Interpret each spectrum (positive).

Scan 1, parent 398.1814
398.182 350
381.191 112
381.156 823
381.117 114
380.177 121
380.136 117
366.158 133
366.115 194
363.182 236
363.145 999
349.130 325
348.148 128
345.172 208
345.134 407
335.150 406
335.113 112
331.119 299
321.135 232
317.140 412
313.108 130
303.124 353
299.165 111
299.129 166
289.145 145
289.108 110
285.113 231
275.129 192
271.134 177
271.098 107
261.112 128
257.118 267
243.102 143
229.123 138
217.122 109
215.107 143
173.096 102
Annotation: C19H28NO8+; most likely C19H24O8 as [M+NH4]+. No structure assigned. It comes off at 290 s.
Peaks:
- 398.182: C19H28NO8+ precursor
- 381.156: C19H25O8+
- 363.145: C19H23O7+
- 349.130: C18H21O7+
- 345.134: C19H21O6+
- 335.150: C18H23O6+
- 335.113: C17H19O7+
- 331.119: C18H19O6+
- 321.135: C17H21O6+
- 317.140: C18H21O5+
- 313.108: C18H17O5+
- 303.124: C17H19O5+
- 299.129: C18H19O4+
- 289.145: C17H21O4+
- 289.108: C16H17O5+
- 285.113: C17H17O4+
- 275.129: C16H19O4+
- 271.134: C17H19O3+
- 271.098: C16H15O4+
- 261.112: C15H17O4+
- 257.118: C16H17O3+
- 229.123: C15H17O2+
- 217.122: C14H17O2+
- 215.107: C14H15O2+
- 173.096: C12H13O+

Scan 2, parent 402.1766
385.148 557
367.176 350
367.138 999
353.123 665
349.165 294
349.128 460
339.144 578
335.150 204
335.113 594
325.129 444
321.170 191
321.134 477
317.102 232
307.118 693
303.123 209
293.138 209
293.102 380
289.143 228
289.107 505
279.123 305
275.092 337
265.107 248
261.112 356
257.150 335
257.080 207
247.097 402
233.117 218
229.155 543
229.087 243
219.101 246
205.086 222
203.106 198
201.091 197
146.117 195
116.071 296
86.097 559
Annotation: Ion formula C18H28NO9+; adduct and structure open. It comes off at 295 s.
Peaks:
- 367.138: C18H23O8+
- 353.123: C17H21O8+
- 349.128: C18H21O7+
- 339.144: C17H23O7+
- 335.113: C17H19O7+
- 325.129: C16H21O7+
- 321.134: C17H21O6+
- 317.102: C17H17O6+
- 307.118: C16H19O6+
- 303.123: C17H19O5+
- 293.138: C16H21O5+
- 293.102: C15H17O6+
- 289.143: C17H21O4+
- 289.107: C16H17O5+
- 279.123: C15H19O5+
- 275.092: C15H15O5+
- 265.107: C14H17O5+
- 261.112: C15H17O4+
- 257.080: C15H13O4+
- 233.117: C14H17O3+
- 219.101: C13H15O3+
- 205.086: C12H13O3+
- 201.091: C13H13O2+

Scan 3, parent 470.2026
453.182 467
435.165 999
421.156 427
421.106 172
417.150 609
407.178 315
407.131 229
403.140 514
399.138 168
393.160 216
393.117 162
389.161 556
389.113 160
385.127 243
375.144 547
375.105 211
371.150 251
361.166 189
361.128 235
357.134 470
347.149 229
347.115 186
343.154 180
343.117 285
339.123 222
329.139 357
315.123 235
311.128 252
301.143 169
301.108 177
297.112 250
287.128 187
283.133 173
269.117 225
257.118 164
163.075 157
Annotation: Ion formula C22H32NO10+; adduct and structure open. It comes off at 297 s.
Peaks:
- 435.165: C22H27O9+
- 407.178: C17H29NO10+•
- 403.140: C21H23O8+
- 389.161: C21H25O7+
- 375.144: C20H23O7+
- 371.150: C21H23O6+
- 361.166: C20H25O6+
- 361.128: C19H21O7+
- 357.134: C20H21O6+
- 347.149: C19H23O6+
- 343.154: C20H23O5+
- 343.117: C19H19O6+
- 339.123: C20H19O5+
- 329.139: C19H21O5+
- 311.128: C19H19O4+
- 301.143: C18H21O4+
- 287.128: C17H19O4+
- 257.118: C16H17O3+
- 163.075: C10H11O2+

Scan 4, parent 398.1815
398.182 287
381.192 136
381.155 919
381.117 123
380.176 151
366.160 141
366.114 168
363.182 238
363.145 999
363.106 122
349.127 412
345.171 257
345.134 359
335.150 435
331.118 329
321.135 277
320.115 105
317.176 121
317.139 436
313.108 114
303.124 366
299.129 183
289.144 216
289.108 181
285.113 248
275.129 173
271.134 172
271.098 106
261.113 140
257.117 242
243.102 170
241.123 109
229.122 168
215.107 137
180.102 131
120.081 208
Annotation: Ion formula C19H28NO8+; adduct and structure open. It comes off at 296 s.
Peaks:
- 398.182: C19H28NO8+ precursor
- 381.155: C19H25O8+
- 363.145: C19H23O7+
- 349.127: C18H21O7+
- 345.134: C19H21O6+
- 335.150: C18H23O6+
- 331.118: C18H19O6+
- 321.135: C17H21O6+
- 317.139: C18H21O5+
- 313.108: C18H17O5+
- 303.124: C17H19O5+
- 299.129: C18H19O4+
- 289.144: C17H21O4+
- 289.108: C16H17O5+
- 285.113: C17H17O4+
- 275.129: C16H19O4+
- 271.134: C17H19O3+
- 261.113: C15H17O4+
- 257.117: C16H17O3+
- 241.123: C16H17O2+
- 229.122: C15H17O2+
- 215.107: C14H15O2+
- 180.102: C10H14NO2+

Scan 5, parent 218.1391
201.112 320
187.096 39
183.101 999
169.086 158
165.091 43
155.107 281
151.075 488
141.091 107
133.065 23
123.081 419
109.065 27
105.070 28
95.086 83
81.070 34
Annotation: Ion formula C10H20NO4+; adduct and structure open. It comes off at 297 s.
Peaks:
- 201.112: C10H17O4+
- 183.101: C10H15O3+
- 169.086: C9H13O3+
- 165.091: C10H13O2+
- 155.107: C9H15O2+
- 151.075: C9H11O2+
- 141.091: C8H13O2+
- 95.086: C7H11+

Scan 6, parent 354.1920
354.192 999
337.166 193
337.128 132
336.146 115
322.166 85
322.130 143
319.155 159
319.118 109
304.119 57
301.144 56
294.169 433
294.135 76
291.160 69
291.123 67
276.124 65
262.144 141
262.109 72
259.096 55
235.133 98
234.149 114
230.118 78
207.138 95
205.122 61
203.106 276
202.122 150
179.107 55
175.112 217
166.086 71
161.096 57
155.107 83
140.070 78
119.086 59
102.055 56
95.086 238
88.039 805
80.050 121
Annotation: Ion formula C18H28NO6+; adduct and structure open. It comes off at 295 s.
Peaks:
- 354.192: C18H28NO6+ precursor
- 337.166: C18H25O6+
- 322.166: C17H24NO5+
- 319.155: C18H23O5+
- 301.144: C18H21O4+
- 294.169: C16H24NO4+
- 294.135: C15H20NO5+
- 291.160: C17H23O4+
- 291.123: C16H19O5+
- 276.124: C15H18NO4+
- 262.144: C15H20NO3+
- 259.096: C15H15O4+
- 235.133: C14H19O3+
- 234.149: C14H20NO2+
- 207.138: C13H19O2+
- 205.122: C13H17O2+
- 203.106: C13H15O2+
- 202.122: C13H16NO+
- 179.107: C11H15O2+
- 175.112: C12H15O+
- 166.086: C9H12NO2+
- 161.096: C11H13O+
- 155.107: C9H15O2+
- 140.070: C7H10NO2+
- 119.086: C9H11+
- 102.055: C4H8NO2+
- 95.086: C7H11+
- 88.039: C3H6NO2+
- 80.050: C5H6N+

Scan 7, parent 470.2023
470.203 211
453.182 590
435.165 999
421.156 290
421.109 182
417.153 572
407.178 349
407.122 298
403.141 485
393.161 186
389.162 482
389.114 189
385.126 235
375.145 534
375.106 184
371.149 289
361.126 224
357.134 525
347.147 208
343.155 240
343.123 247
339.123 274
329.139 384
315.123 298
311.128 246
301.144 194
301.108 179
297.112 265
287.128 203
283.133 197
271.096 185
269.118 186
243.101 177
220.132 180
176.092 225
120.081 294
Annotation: Ion formula C22H32NO10+; adduct and structure open. It comes off at 291 s.
Peaks:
- 470.203: C22H32NO10+ precursor
- 435.165: C22H27O9+
- 407.178: C17H29NO10+•
- 403.141: C21H23O8+
- 375.145: C20H23O7+
- 371.149: C21H23O6+
- 357.134: C20H21O6+
- 343.155: C20H23O5+
- 339.123: C20H19O5+
- 329.139: C19H21O5+
- 311.128: C19H19O4+
- 301.144: C18H21O4+
- 287.128: C17H19O4+
- 243.101: C15H15O3+
- 220.132: C13H18NO2+
- 176.092: C7H14NO4+

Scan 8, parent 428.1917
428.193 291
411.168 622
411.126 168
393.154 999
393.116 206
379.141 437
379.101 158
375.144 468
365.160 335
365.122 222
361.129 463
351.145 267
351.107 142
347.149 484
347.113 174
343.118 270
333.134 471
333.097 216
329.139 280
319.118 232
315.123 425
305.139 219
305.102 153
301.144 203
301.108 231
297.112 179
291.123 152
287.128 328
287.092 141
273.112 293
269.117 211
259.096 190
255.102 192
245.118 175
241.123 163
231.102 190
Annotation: C20H30NO9+; most likely C20H26O9 as [M+NH4]+. No structure assigned. It comes off at 289 s.
Peaks:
- 428.193: C20H30NO9+ precursor
- 393.154: C20H25O8+
- 375.144: C20H23O7+
- 365.160: C19H25O7+
- 365.122: C18H21O8+
- 361.129: C19H21O7+
- 351.145: C18H23O7+
- 351.107: C17H19O8+
- 347.149: C19H23O6+
- 347.113: C18H19O7+
- 343.118: C19H19O6+
- 333.134: C18H21O6+
- 333.097: C17H17O7+
- 329.139: C19H21O5+
- 319.118: C17H19O6+
- 315.123: C18H19O5+
- 305.139: C17H21O5+
- 301.144: C18H21O4+
- 301.108: C17H17O5+
- 297.112: C18H17O4+
- 291.123: C16H19O5+
- 287.128: C17H19O4+
- 269.117: C17H17O3+
- 245.118: C15H17O3+
- 231.102: C14H15O3+

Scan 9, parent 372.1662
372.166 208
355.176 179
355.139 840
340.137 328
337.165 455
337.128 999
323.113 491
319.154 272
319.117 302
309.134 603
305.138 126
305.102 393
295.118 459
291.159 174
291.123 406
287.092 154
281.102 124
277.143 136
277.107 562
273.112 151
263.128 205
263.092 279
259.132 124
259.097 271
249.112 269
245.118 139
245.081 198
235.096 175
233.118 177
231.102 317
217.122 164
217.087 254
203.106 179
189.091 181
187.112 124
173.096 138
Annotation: C17H26NO8+; most likely C17H22O8 as [M+NH4]+. No structure assigned. It comes off at 294 s.
Peaks:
- 372.166: C17H26NO8+ precursor
- 355.139: C17H23O8+
- 337.128: C17H21O7+
- 323.113: C16H19O7+
- 319.117: C17H19O6+
- 309.134: C16H21O6+
- 305.102: C16H17O6+
- 295.118: C15H19O6+
- 291.123: C16H19O5+
- 287.092: C16H15O5+
- 281.102: C14H17O6+
- 277.143: C16H21O4+
- 277.107: C15H17O5+
- 273.112: C16H17O4+
- 263.128: C15H19O4+
- 263.092: C14H15O5+
- 259.097: C15H15O4+
- 249.112: C14H17O4+
- 245.118: C15H17O3+
- 245.081: C14H13O4+
- 235.096: C13H15O4+
- 233.118: C14H17O3+
- 231.102: C14H15O3+
- 217.122: C14H17O2+
- 203.106: C13H15O2+
- 189.091: C12H13O2+
- 187.112: C13H15O+
- 173.096: C12H13O+

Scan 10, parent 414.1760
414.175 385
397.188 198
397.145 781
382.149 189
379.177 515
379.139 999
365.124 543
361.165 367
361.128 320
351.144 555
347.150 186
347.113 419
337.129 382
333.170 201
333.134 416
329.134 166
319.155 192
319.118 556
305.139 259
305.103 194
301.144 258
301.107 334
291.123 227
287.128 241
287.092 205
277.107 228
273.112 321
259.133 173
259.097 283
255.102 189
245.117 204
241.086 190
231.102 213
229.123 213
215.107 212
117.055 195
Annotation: C19H28NO9+; most likely C19H24O9 as [M+NH4]+. No structure assigned. It comes off at 292 s.
Peaks:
- 414.175: C19H28NO9+ precursor
- 382.149: C18H24NO8+
- 379.139: C19H23O8+
- 365.124: C18H21O8+
- 361.128: C19H21O7+
- 351.144: C18H23O7+
- 347.113: C18H19O7+
- 337.129: C17H21O7+
- 333.134: C18H21O6+
- 319.155: C18H23O5+
- 319.118: C17H19O6+
- 305.139: C17H21O5+
- 305.103: C16H17O6+
- 301.144: C18H21O4+
- 301.107: C17H17O5+
- 291.123: C16H19O5+
- 287.128: C17H19O4+
- 287.092: C16H15O5+
- 277.107: C15H17O5+
- 273.112: C16H17O4+
- 259.133: C16H19O3+
- 255.102: C16H15O3+
- 245.117: C15H17O3+
- 231.102: C14H15O3+
- 229.123: C15H17O2+
- 215.107: C14H15O2+
- 117.055: C5H9O3+

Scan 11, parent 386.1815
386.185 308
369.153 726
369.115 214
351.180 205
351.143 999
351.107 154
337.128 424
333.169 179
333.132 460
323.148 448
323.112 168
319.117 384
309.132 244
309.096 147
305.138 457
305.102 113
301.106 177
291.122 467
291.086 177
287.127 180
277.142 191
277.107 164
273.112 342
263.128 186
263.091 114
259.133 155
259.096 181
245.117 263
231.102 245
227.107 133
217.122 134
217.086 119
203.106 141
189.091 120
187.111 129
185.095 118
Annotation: C18H28NO8+; most likely C18H24O8 as [M+NH4]+. No structure assigned. It comes off at 291 s.
Peaks:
- 386.185: C18H28NO8+ precursor
- 369.153: C18H25O8+
- 351.143: C18H23O7+
- 337.128: C17H21O7+
- 333.132: C18H21O6+
- 323.148: C17H23O6+
- 323.112: C16H19O7+
- 319.117: C17H19O6+
- 309.132: C16H21O6+
- 309.096: C15H17O7+
- 305.138: C17H21O5+
- 305.102: C16H17O6+
- 301.106: C17H17O5+
- 291.122: C16H19O5+
- 291.086: C15H15O6+
- 287.127: C17H19O4+
- 277.107: C15H17O5+
- 273.112: C16H17O4+
- 263.128: C15H19O4+
- 259.133: C16H19O3+
- 259.096: C15H15O4+
- 245.117: C15H17O3+
- 227.107: C15H15O2+
- 217.122: C14H17O2+
- 203.106: C13H15O2+
- 189.091: C12H13O2+
- 187.111: C13H15O+

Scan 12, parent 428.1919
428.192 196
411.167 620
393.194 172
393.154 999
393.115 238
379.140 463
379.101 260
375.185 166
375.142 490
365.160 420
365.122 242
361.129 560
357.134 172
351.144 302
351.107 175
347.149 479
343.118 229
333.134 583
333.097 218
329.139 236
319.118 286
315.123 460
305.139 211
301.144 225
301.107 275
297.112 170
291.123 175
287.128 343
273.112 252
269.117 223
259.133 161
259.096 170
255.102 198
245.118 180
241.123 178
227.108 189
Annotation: C20H30NO9+; most likely C20H26O9 as [M+NH4]+. No structure assigned. It comes off at 295 s.
Peaks:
- 428.192: C20H30NO9+ precursor
- 411.167: C20H27O9+
- 393.154: C20H25O8+
- 379.140: C19H23O8+
- 365.160: C19H25O7+
- 365.122: C18H21O8+
- 361.129: C19H21O7+
- 357.134: C20H21O6+
- 351.144: C18H23O7+
- 351.107: C17H19O8+
- 347.149: C19H23O6+
- 343.118: C19H19O6+
- 333.134: C18H21O6+
- 333.097: C17H17O7+
- 329.139: C19H21O5+
- 319.118: C17H19O6+
- 315.123: C18H19O5+
- 305.139: C17H21O5+
- 301.144: C18H21O4+
- 301.107: C17H17O5+
- 297.112: C18H17O4+
- 291.123: C16H19O5+
- 287.128: C17H19O4+
- 269.117: C17H17O3+
- 259.133: C16H19O3+
- 245.118: C15H17O3+
- 227.108: C15H15O2+

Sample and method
Listed for the study as a whole: environmental samples, Synechococcus
Mass spectrometer: Q Exactive
Study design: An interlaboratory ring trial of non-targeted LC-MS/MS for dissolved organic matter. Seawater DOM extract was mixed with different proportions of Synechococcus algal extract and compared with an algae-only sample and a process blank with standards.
Sample: method: positive mode, Q Exactive, MS2 DDA; material: marine DOM extract with 5 ug/mL algae extract added
Project: DOM LCMS Interlab Ring Trial - Lab 2
